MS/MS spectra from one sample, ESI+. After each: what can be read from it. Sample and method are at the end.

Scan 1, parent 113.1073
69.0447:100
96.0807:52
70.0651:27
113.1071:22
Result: C6H13N2+; most likely C6H12N2 as [M+H]+. No structure assigned. RT 9.6 min.
Fragment ions: 69.0447: C3H5N2+ (C3H8 lost) | 70.0651: C4H8N+ (C2H5N lost) | 96.0807: C6H10N+ (NH3 lost) | 113.1071: precursor

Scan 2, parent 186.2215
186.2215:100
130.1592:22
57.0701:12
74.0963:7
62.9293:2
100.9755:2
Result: The ion is C12H28N+. Class: Organonitrogen compounds. RT 10.0 min.
Fragment ions: 57.0701: C4H9+ | 74.0963: C4H12N+ | 130.1592: C8H20N+ (C4H8 lost) | 186.2215: precursor

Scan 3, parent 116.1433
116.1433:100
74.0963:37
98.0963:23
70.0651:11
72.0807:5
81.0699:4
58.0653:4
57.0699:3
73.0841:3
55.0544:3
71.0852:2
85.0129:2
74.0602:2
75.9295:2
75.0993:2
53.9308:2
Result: C7H18N+; most likely C7H17N as [M+H]+. No structure assigned. Class: Organonitrogen compounds. RT 9.3 min.
Fragment ions: 55.0544: C4H7+ (C3H11N lost) | 57.0699: C4H9+ (C3H9N lost) | 58.0653: C3H8N+ (C4H10 lost) | 71.0852: C5H11+ (C2H7N lost) | 72.0807: C4H10N+ (C3H8 lost) | 74.0963: C4H12N+ (C3H6 lost) | 116.1433: precursor
Structure candidates for C7H17N [M+H]+, most likely first: N,N-diethylpropan-2-amine, CCN(CC)C(C)C (10%) | CCCN(CC)CC (6%) | other (84%)

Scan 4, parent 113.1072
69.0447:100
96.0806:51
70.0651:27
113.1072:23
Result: C6H13N2+; most likely C6H12N2 as [M+H]+. No structure assigned. RT 10.0 min.
Fragment ions: 69.0447: C3H5N2+ (C3H8 lost) | 70.0651: C4H8N+ (C2H5N lost) | 96.0806: C6H10N+ (NH3 lost) | 113.1072: precursor

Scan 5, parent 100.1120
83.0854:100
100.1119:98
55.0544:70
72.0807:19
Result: The ion is C6H14N+. Possibly formed in the source. RT 9.0 min.
Fragment ions: 55.0544: C4H7+ (C2H7N lost) | 72.0807: C4H10N+ (C2H4 lost) | 83.0854: C6H11+ (NH3 lost) | 100.1119: precursor

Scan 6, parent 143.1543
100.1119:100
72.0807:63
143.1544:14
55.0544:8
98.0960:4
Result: The ion is C8H19N2+. RT 10.0 min.
Fragment ions: 55.0544: C4H7+ (C4H12N2 lost) | 72.0807: C4H10N+ (C4H9N lost) | 98.0960: C6H12N+ (C2H7N lost) | 100.1119: C6H14N+ (C2H5N lost) | 143.1544: precursor

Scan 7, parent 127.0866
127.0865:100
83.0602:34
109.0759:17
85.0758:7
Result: The ion is C6H11N2O+. RT 9.3 min.
Fragment ions: 83.0602: C4H7N2+ (C2H4O lost) | 85.0758: C4H9N2+ (C2H2O lost) | 109.0759: C6H9N2+ (H2O lost) | 127.0865: precursor
Structure candidates, most likely first: 2-(3-methylimidazol-3-ium-1-yl)ethanol, C[n+]1ccn(CCO)c1 as [M]+ (30%) | 1-(3-methylpyrazol-1-yl)ethanol, Cc1ccn(C(C)O)n1 as [M+H]+ (4%) | other (66%)

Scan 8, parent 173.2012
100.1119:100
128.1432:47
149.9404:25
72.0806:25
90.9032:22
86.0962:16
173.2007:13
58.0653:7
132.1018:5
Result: C10H25N2+; most likely C10H24N2 as [M+H]+. No structure assigned. Class: Organonitrogen compounds. RT 9.3 min.
Fragment ions: 58.0653: C3H8N+ | 72.0806: C4H10N+ | 86.0962: C5H12N+ (C5H13N lost) | 100.1119: C6H14N+ (C4H11N lost) | 128.1432: C8H18N+ (C2H7N lost) | 173.2007: precursor

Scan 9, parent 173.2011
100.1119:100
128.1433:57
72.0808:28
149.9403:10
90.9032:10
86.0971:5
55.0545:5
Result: C10H25N2+; most likely C10H24N2 as [M+H]+. No structure assigned. RT 9.7 min.
Fragment ions: 55.0545: C4H7+ | 72.0808: C4H10N+ | 86.0971: C5H12N+ (C5H13N lost) | 100.1119: C6H14N+ (C4H11N lost) | 128.1433: C8H18N+ (C2H7N lost)

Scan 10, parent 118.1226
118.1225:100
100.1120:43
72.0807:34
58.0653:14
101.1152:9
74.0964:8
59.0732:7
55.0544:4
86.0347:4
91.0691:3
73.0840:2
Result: C6H16NO+; most likely C6H15NO as [M+H]+. No structure assigned. RT 8.9 min.
Fragment ions: 55.0544: C4H7+ (C2H9NO lost) | 58.0653: C3H8N+ (C3H8O lost) | 72.0807: C4H10N+ (C2H6O lost) | 74.0964: C4H12N+ (C2H4O lost) | 100.1120: C6H14N+ (H2O lost) | 118.1225: precursor
Structure candidates for C6H15NO [M+H]+, most likely first: N,N-Diethylethanolamine, CCN(CC)CCO (38%) | 3-(ethylamino)butan-2-ol, CCNC(C)C(C)O (7%) | other (55%)

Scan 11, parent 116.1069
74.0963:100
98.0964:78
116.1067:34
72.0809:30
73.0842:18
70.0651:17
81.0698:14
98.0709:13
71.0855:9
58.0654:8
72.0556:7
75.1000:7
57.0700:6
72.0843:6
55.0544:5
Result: The ion is C6H14NO+. RT 9.8 min.
Fragment ions: 55.0544: C4H7+ (C2H7NO lost) | 57.0700: C4H9+ (C2H5NO lost) | 58.0654: C3H8N+ (C3H6O lost) | 70.0651: C4H8N+ (C2H6O lost) | 71.0855: C5H11+ (CH3NO lost) | 72.0809: C4H10N+ (C2H4O lost) | 74.0963: C4H12N+ (C2H2O lost) | 81.0698: C6H9+ (H2O + NH3 lost) | 98.0964: C6H12N+ (H2O lost) | 116.1067: precursor

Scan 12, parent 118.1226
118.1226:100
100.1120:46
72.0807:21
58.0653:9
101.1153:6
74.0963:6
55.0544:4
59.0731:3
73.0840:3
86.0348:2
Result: C6H16NO+; most likely C6H15NO as [M+H]+. No structure assigned. RT 9.3 min.
Fragment ions: 55.0544: C4H7+ (C2H9NO lost) | 58.0653: C3H8N+ (C3H8O lost) | 72.0807: C4H10N+ (C2H6O lost) | 74.0963: C4H12N+ (C2H4O lost) | 100.1120: C6H14N+ (H2O lost) | 118.1226: precursor
Structure candidates for C6H15NO [M+H]+, most likely first: N,N-Diethylethanolamine, CCN(CC)CCO (38%) | 3-(ethylamino)butan-2-ol, CCNC(C)C(C)O (7%) | other (55%)

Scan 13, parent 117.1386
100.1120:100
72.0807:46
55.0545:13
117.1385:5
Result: C6H17N2+; most likely C6H16N2 as [M+H]+. No structure assigned. RT 9.1 min.
Fragment ions: 55.0545: C4H7+ (C2H10N2 lost) | 72.0807: C4H10N+ (C2H7N lost) | 100.1120: C6H14N+ (NH3 lost) | 117.1385: precursor

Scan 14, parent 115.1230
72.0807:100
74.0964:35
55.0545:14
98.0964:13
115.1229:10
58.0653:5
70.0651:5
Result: The ion is C6H15N2+. RT 9.3 min.
Fragment ions: 55.0545: C4H7+ (C2H8N2 lost) | 58.0653: C3H8N+ (C3H7N lost) | 70.0651: C4H8N+ (C2H7N lost) | 72.0807: C4H10N+ (C2H5N lost) | 74.0964: C4H12N+ (C2H3N lost) | 98.0964: C6H12N+ (NH3 lost) | 115.1229: precursor

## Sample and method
Sample origin: Mus musculus
MS platform: Q Exactive
Run details: extract: 70% methanol; material: kidney; genotype: wild type
Data set: BAAT knockout mouse metabolome
